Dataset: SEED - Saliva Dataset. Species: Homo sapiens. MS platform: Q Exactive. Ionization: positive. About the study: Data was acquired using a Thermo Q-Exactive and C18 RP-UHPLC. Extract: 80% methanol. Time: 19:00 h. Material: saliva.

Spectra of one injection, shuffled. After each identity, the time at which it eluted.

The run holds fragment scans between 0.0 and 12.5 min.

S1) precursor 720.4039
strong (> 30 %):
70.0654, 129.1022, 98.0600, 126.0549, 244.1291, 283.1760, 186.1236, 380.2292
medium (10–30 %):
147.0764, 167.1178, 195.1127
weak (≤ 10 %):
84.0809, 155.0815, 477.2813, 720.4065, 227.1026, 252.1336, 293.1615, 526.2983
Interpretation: Likely formula C33H53N9O9 ([M+H]+, ion C33H54N9O9+). Class: Polypeptides. (p = 0.99). Eluted at 0.5 min.
Fragment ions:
  70.0654 = C4H8N+
  84.0809 = C5H10N+
  98.0600 = C5H8NO+
  126.0549 = C6H8NO2+
  129.1022 = C6H13N2O+
  147.0764 = C5H11N2O3+
  155.0815 = C7H11N2O2+
  167.1178 = C9H15N2O+
  186.1236 = C8H16N3O2+
  195.1127 = C10H15N2O2+
  227.1026 = C10H15N2O4+
  244.1291 = C10H18N3O4+
  252.1336 = C12H18N3O3+
  720.4065 = C33H54N9O9+ (precursor)
Ranked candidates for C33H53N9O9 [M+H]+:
  NCCCCC(NC(=O)CNC(=O)C1CCCN1C(=O)C1CCCN1C(=O)C1CCCN1)C(=O)N1CCCC1C(=O)NC(CCC(N)=O)C(=O)O (in silico): 0.19
  not listed: 0.81

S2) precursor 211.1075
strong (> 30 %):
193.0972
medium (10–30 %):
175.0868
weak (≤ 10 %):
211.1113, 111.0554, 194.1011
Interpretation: Likely formula C10H14N2O3 ([M+H]+, ion C10H15N2O3+). (p = 0.92). Eluted at 0.7 min.
Fragment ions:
  111.0554 = C5H7N2O+
  175.0868 = C10H11N2O+ (2 H2O lost)
  193.0972 = C10H13N2O2+ (H2O lost)

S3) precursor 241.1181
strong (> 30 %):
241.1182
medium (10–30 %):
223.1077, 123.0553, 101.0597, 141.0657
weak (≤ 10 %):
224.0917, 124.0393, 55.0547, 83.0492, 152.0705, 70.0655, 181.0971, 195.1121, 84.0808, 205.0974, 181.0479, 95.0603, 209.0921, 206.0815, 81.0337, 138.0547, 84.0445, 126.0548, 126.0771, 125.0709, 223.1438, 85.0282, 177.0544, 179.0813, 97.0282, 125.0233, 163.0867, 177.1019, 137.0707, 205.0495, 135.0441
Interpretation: Composition C11H17N2O4+; not identified further. (p = 0.99). Eluted at 0.4 min.
Fragment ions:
  55.0547 = C4H7+
  70.0655 = C4H8N+
  81.0337 = C5H5O+
  83.0492 = C5H7O+
  84.0445 = C4H6NO+
  84.0808 = C5H10N+
  85.0282 = C4H5O2+
  95.0603 = C5H7N2+
  97.0282 = C5H5O2+
  101.0597 = C5H9O2+
  123.0553 = C6H7N2O+
  124.0393 = C6H6NO2+
  125.0233 = C6H5O3+
  125.0709 = C6H9N2O+
  126.0548 = C6H8NO2+
  135.0441 = C8H7O2+
  137.0707 = C7H9N2O+
  138.0547 = C7H8NO2+
  141.0657 = C6H9N2O2+
  152.0705 = C8H10NO2+ (C3H7NO2 lost)
  163.0867 = C9H11N2O+ (C2H6O3 lost)
  177.0544 = C10H9O3+ (CH8N2O lost)
  177.1019 = C10H13N2O+ (CH2O2 + H2O lost)
  179.0813 = C9H11N2O2+ (C2H6O2 lost)
  181.0971 = C9H13N2O2+ (C2H4O2 lost)
  195.1121 = C10H15N2O2+ (CH2O2 lost)
  205.0974 = C11H13N2O2+ (2 H2O lost)
  206.0815 = C11H12NO3+ (H2O + NH3 lost)
  209.0921 = C10H13N2O3+ (CH4O lost)
  223.1077 = C11H15N2O3+ (H2O lost)
  224.0917 = C11H14NO4+ (NH3 lost)
  241.1182 = C11H17N2O4+ (precursor)

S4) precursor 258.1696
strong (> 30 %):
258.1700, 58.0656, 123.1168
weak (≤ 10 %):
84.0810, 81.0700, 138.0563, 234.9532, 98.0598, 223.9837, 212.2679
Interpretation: Likely formula C13H23NO4 ([M+H]+, ion C13H24NO4+). (p = 0.98). Eluted at 0.8 min.
Fragment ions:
  58.0656 = C3H8N+
  81.0700 = C6H9+
  84.0810 = C5H10N+
  98.0598 = C5H8NO+
  123.1168 = C9H15+
  258.1700 = C13H24NO4+ (precursor)
Ranked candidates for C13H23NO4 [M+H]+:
  4-oxo-4-(2,2,6,6-tetramethylpiperidin-4-yl)oxybutanoic acid, CC1(C)CC(OC(=O)CCC(=O)O)CC(C)(C)N1: 0.39
  COC(=O)CC(=O)OC1CC(C)(C)NC(C)(C)C1: 0.07
  not listed: 0.54

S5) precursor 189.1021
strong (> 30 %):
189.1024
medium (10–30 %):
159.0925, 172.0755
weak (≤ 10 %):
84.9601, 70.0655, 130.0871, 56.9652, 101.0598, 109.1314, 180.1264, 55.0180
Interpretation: Likely formula C11H12N2O ([M+H]+, ion C11H13N2O+). (p = 0.93). Eluted at 0.8 min.
Fragment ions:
  55.0180 = C3H3O+
  70.0655 = C4H8N+
  159.0925 = C10H11N2+ (CH2O lost)
  172.0755 = C11H10NO+ (NH3 lost)
  189.1024 = C11H13N2O+ (precursor)
Ranked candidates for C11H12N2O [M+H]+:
  (2-amino-7-methylquinolin-4-yl)methanol, Cc1ccc2c(CO)cc(N)nc2c1: 0.14
  2,8-dimethyl-1,4-dihydroquinazoline-4-carbaldehyde, CC1=NC(C=O)c2cccc(C)c2N1: 0.08
  not listed: 0.78

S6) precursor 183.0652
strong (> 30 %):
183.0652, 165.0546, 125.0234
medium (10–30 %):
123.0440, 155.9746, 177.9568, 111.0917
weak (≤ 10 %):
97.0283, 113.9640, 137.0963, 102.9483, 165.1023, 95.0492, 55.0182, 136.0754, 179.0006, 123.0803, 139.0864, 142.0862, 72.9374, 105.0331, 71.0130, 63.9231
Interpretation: Likely formula C9H10O4 ([M+H]+, ion C9H11O4+). (p = 0.96). Eluted at 1.1 min.
Fragment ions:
  55.0182 = C3H3O+
  71.0130 = C3H3O2+
  95.0492 = C6H7O+ (C3H4O3 lost)
  97.0283 = C5H5O2+ (C4H6O2 lost)
  105.0331 = C7H5O+ (C2H6O3 lost)
  123.0440 = C7H7O2+ (C2H4O2 lost)
  125.0234 = C6H5O3+ (C3H6O lost)
  165.0546 = C9H9O3+ (H2O lost)
  183.0652 = C9H11O4+ (precursor)

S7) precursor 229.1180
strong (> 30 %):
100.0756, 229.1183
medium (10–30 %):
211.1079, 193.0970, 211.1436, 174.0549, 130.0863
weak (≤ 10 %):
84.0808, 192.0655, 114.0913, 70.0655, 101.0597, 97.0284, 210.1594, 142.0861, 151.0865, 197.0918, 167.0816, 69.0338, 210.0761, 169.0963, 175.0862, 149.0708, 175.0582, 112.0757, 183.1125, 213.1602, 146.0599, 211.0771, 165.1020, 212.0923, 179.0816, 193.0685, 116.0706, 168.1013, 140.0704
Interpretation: Composition C10H17N2O4+; not identified further. (p = 1.00). Eluted at 0.3 min.
Fragment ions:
  69.0338 = C4H5O+
  70.0655 = C4H8N+
  84.0808 = C5H10N+
  97.0284 = C5H5O2+
  100.0756 = C5H10NO+
  101.0597 = C5H9O2+
  112.0757 = C6H10NO+
  114.0913 = C6H12NO+
  116.0706 = C5H10NO2+
  130.0863 = C6H12NO2+ (C4H5NO2 lost)
  142.0861 = C7H12NO2+ (C3H5NO2 lost)
  146.0599 = C9H8NO+ (CH9NO3 lost)
  149.0708 = C8H9N2O+ (C2H8O3 lost)
  151.0865 = C8H11N2O+ (C2H6O3 lost)
  165.1020 = C9H13N2O+ (CH2O2 + H2O lost)
  167.0816 = C8H11N2O2+ (C2H6O2 lost)
  169.0963 = C8H13N2O2+ (C2H4O2 lost)
  175.0862 = C10H11N2O+ (3 H2O lost)
  179.0816 = C9H11N2O2+ (CH6O2 lost)
  183.1125 = C9H15N2O2+ (CH2O2 lost)
  193.0970 = C10H13N2O2+ (2 H2O lost)
  197.0918 = C9H13N2O3+ (CH4O lost)
  211.1079 = C10H15N2O3+ (H2O lost)
  212.0923 = C10H14NO4+ (NH3 lost)
  229.1183 = C10H17N2O4+ (precursor)

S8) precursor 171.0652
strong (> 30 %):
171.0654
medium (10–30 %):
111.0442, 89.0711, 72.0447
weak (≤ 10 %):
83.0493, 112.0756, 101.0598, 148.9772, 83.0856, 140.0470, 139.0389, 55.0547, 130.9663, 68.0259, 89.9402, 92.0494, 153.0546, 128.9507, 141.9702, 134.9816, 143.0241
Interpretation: Likely formula C8H10O4 ([M+H]+, ion C8H11O4+). (p = 0.91). Eluted at 1.0 min.
Fragment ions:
  55.0547 = C4H7+
  83.0493 = C5H7O+ (C3H4O3 lost)
  83.0856 = C6H11+ (C2O4 lost)
  101.0598 = C5H9O2+ (C3H2O2 lost)
  111.0442 = C6H7O2+ (C2H4O2 lost)
  139.0389 = C7H7O3+ (CH4O lost)
  140.0470 = C7H8O3+•
  171.0654 = C8H11O4+ (precursor)
Ranked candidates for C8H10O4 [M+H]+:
  COc1cc(O)cc(OC)c1O: 0.06
  2,5-dimethoxybenzene-1,3-diol, COc1cc(O)c(OC)c(O)c1: 0.04
  3,5-dimethoxybenzene-1,2-diol, COc1cc(O)c(O)c(OC)c1: 0.04
  not listed: 0.86

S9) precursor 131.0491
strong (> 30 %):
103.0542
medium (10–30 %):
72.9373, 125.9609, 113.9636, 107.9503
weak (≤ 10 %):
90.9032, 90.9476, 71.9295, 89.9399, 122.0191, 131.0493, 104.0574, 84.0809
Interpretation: Composition C9H7O+; not identified further. (p = 1.00). Eluted at 0.5 min.
Fragment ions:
  103.0542 = C8H7+ (CO lost)
  131.0493 = C9H7O+ (precursor)
Ranked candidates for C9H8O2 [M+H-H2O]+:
  Cinnamic acid, O=C(O)C=Cc1ccccc1: 0.14
  not listed: 0.86

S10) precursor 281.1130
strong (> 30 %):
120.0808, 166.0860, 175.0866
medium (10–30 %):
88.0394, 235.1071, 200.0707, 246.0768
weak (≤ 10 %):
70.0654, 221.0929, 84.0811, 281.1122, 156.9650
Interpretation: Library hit: Asp-Phe; C13H16N2O5; [M+H]+; NC(CC(=O)O)C(O)=NC(Cc1ccccc1)C(=O)O. Class: Organic acids and derivatives > Carboxylic acids and derivatives. Eluted at 1.0 min.
Fragment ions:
  88.0394 = C3H6NO2+
  120.0808 = C8H10N+ phenylalanine immonium
  166.0860 = C9H12NO2+
  175.0866 = C10H11N2O+
  200.0707 = C12H10NO2+ (CH7NO3 lost)
  221.0929 = C11H13N2O3+ (piece *C(N)C(O)=NC(Cc1ccccc1)C(=O)O)
  235.1071 = C12H15N2O3+ (CH2O2 lost)
  246.0768 = C13H12NO4+ (H2O + NH3 lost)
  281.1122 = C13H17N2O5+ (precursor)

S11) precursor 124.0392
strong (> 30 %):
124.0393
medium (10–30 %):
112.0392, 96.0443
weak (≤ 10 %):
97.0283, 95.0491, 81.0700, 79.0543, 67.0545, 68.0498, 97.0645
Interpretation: Composition C6H6NO2+; not identified further. (p = 0.98). Eluted at 0.8 min.
Fragment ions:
  68.0498 = C4H6N+ (C2O2 lost)
  96.0443 = C5H6NO+ (CO lost)
  97.0283 = C5H5O2+ (HCN lost)
  124.0393 = C6H6NO2+ (precursor)
Ranked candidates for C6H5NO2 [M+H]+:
  5-hydroxypyridine-2-carbaldehyde, O=Cc1ccc(O)cn1: 0.10
  3-hydroxypyridine-2-carbaldehyde, O=Cc1ncccc1O: 0.04
  4-oxo-1H-pyridine-2-carbaldehyde, O=Cc1cc(=O)cc[nH]1: 0.04
  [1,3]dioxolo[4,5-b]pyridine, c1cnc2c(c1)OCO2: 0.04
  not listed: 0.78

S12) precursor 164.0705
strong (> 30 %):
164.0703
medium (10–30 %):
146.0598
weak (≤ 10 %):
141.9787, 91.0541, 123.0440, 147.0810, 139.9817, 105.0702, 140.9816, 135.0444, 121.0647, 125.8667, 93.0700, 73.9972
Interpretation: Likely formula C9H9NO2 ([M+H]+, ion C9H10NO2+). (p = 0.93). Eluted at 0.8 min.
Fragment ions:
  91.0541 = C7H7+ (C2H3NO2 lost)
  93.0700 = C7H9+ (C2HNO2 lost)
  105.0702 = C8H9+ (CHNO2 lost)
  121.0647 = C8H9O+ (HNCO lost)
  123.0440 = C7H7O2+ (C2H3N lost)
  135.0444 = C8H7O2+ (CH3N lost)
  146.0598 = C9H8NO+ (H2O lost)
  164.0703 = C9H10NO2+ (precursor)
Ranked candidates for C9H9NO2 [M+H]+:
  o-nitrosopropiophenone, CCC(=O)c1ccccc1N=O: 0.11
  not listed: 0.89

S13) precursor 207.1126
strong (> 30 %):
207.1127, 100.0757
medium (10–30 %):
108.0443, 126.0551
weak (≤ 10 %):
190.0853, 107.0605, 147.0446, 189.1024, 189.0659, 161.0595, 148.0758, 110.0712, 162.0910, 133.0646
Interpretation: Composition C11H15N2O2+; not identified further. (p = 1.00). Eluted at 0.4 min.
Fragment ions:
  100.0757 = C5H10NO+
  107.0605 = C6H7N2+
  108.0443 = C6H6NO+ (C5H9NO lost)
  126.0551 = C6H8NO2+ (C5H7N lost)
  133.0646 = C9H9O+ (C2H6N2O lost)
  147.0446 = C9H7O2+ (C2H8N2 lost)
  148.0758 = C9H10NO+ (C2H5NO lost)
  161.0595 = C10H9O2+ (CH6N2 lost)
  162.0910 = C10H12NO+ (CH3NO lost)
  189.1024 = C11H13N2O+ (H2O lost)
  190.0853 = C11H12NO2+ (NH3 lost)
  207.1127 = C11H15N2O2+ (precursor)

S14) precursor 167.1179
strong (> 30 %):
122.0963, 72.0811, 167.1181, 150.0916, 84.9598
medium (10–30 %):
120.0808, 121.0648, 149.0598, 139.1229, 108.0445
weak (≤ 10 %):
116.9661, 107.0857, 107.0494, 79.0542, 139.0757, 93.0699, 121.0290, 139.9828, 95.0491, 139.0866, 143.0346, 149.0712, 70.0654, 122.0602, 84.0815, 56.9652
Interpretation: Composition C9H15N2O+; not identified further. (p = 0.98). Eluted at 0.9 min.
Fragment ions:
  70.0654 = C4H8N+ (C5H7NO lost)
  72.0811 = C4H10N+ (C5H5NO lost)
  79.0542 = C6H7+ (C3H8N2O lost)
  93.0699 = C7H9+ (C2H6N2O lost)
  95.0491 = C6H7O+ (C3H8N2 lost)
  107.0494 = C7H7O+ (C2H8N2 lost)
  107.0857 = C8H11+ (CH4N2O lost)
  108.0445 = C6H6NO+ (C3H9N lost)
  120.0808 = C8H10N+ (CH5NO lost)
  121.0648 = C8H9O+ (CH6N2 lost)
  122.0602 = C7H8NO+ (C2H7N lost)
  122.0963 = C8H12N+ (CH3NO lost)
  139.0866 = C7H11N2O+ (C2H4 lost)
  139.1229 = C8H15N2+ (CO lost)
  150.0916 = C9H12NO+ (NH3 lost)
  167.1181 = C9H15N2O+ (precursor)
Ranked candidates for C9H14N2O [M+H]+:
  NCCCCn1cccc1C=O (in silico): 0.12
  NCCCCc1ccc(C=O)[nH]1 (in silico): 0.04
  not listed: 0.84

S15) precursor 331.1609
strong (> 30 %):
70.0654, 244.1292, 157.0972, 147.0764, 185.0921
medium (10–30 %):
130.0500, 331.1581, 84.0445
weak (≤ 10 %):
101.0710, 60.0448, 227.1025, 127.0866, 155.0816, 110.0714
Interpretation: Likely formula C13H22N4O6 ([M+H]+, ion C13H23N4O6+). Class: Polypeptides. (p = 1.00). Eluted at 0.4 min.
Fragment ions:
  60.0448 = C2H6NO+
  70.0654 = C4H8N+
  84.0445 = C4H6NO+
  101.0710 = C4H9N2O+
  127.0866 = C6H11N2O+
  130.0500 = C5H8NO3+
  147.0764 = C5H11N2O3+
  157.0972 = C7H13N2O2+
  185.0921 = C8H13N2O3+
  227.1025 = C10H15N2O4+
  244.1292 = C10H18N3O4+ (C3H5NO2 lost)
  331.1581 = C13H23N4O6+ (precursor)
Ranked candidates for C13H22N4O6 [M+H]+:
  Ser-Pro-Gln, NC(=O)CCC(NC(=O)C1CCCN1C(=O)C(N)CO)C(=O)O: 0.49
  not listed: 0.51

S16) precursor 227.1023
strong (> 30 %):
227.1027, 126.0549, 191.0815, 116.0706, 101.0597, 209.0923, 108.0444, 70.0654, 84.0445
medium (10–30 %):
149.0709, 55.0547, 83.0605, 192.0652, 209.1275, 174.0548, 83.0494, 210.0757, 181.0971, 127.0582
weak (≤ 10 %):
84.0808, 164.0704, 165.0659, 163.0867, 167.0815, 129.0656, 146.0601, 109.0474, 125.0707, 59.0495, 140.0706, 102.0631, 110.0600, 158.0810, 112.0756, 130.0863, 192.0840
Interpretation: Composition C10H15N2O4+; not identified further. (p = 0.99). Eluted at 0.3 min.
Fragment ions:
  55.0547 = C4H7+
  59.0495 = C3H7O+
  70.0654 = C4H8N+
  83.0494 = C5H7O+
  83.0605 = C4H7N2+
  84.0445 = C4H6NO+
  84.0808 = C5H10N+
  101.0597 = C5H9O2+
  108.0444 = C6H6NO+
  110.0600 = C6H8NO+
  112.0756 = C6H10NO+
  116.0706 = C5H10NO2+
  125.0707 = C6H9N2O+
  126.0549 = C6H8NO2+
  129.0656 = C5H9N2O2+ (C5H6O2 lost)
  130.0863 = C6H12NO2+ (C4H3NO2 lost)
  140.0706 = C7H10NO2+ (C3H5NO2 lost)
  146.0601 = C9H8NO+ (CH7NO3 lost)
  149.0709 = C8H9N2O+ (C2H6O3 lost)
  158.0810 = C7H12NO3+ (C3H3NO lost)
  163.0867 = C9H11N2O+ (CH2O2 + H2O lost)
  164.0704 = C9H10NO2+ (CH5NO2 lost)
  165.0659 = C8H9N2O2+ (C2H6O2 lost)
  167.0815 = C8H11N2O2+ (C2H4O2 lost)
  174.0548 = C10H8NO2+ (2 H2O + NH3 lost)
  181.0971 = C9H13N2O2+ (CH2O2 lost)
  191.0815 = C10H11N2O2+ (2 H2O lost)
  192.0652 = C10H10NO3+ (H2O + NH3 lost)
  209.0923 = C10H13N2O3+ (H2O lost)
  210.0757 = C10H12NO4+ (NH3 lost)
  227.1027 = C10H15N2O4+ (precursor)
Ranked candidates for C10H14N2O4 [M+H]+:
  O=C(O)CCC1C=NC(CCC(=O)O)C=N1: 0.31
  Cyclo(Pro-Glu), O=C(O)CCC1NC(=O)C2CCCN2C1=O: 0.08
  not listed: 0.61

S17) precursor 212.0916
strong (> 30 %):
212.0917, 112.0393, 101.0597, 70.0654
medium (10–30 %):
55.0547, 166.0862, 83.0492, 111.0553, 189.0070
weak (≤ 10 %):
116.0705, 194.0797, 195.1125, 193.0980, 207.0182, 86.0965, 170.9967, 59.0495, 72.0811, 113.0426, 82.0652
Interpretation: Likely formula C10H13NO4 ([M+H]+, ion C10H14NO4+). (p = 0.91). Eluted at 0.5 min.
Fragment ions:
  55.0547 = C4H7+
  70.0654 = C4H8N+
  83.0492 = C5H7O+
  101.0597 = C5H9O2+
  112.0393 = C5H6NO2+
  116.0705 = C5H10NO2+ (C5H4O2 lost)
  166.0862 = C9H12NO2+ (CH2O2 lost)
  212.0917 = C10H14NO4+ (precursor)
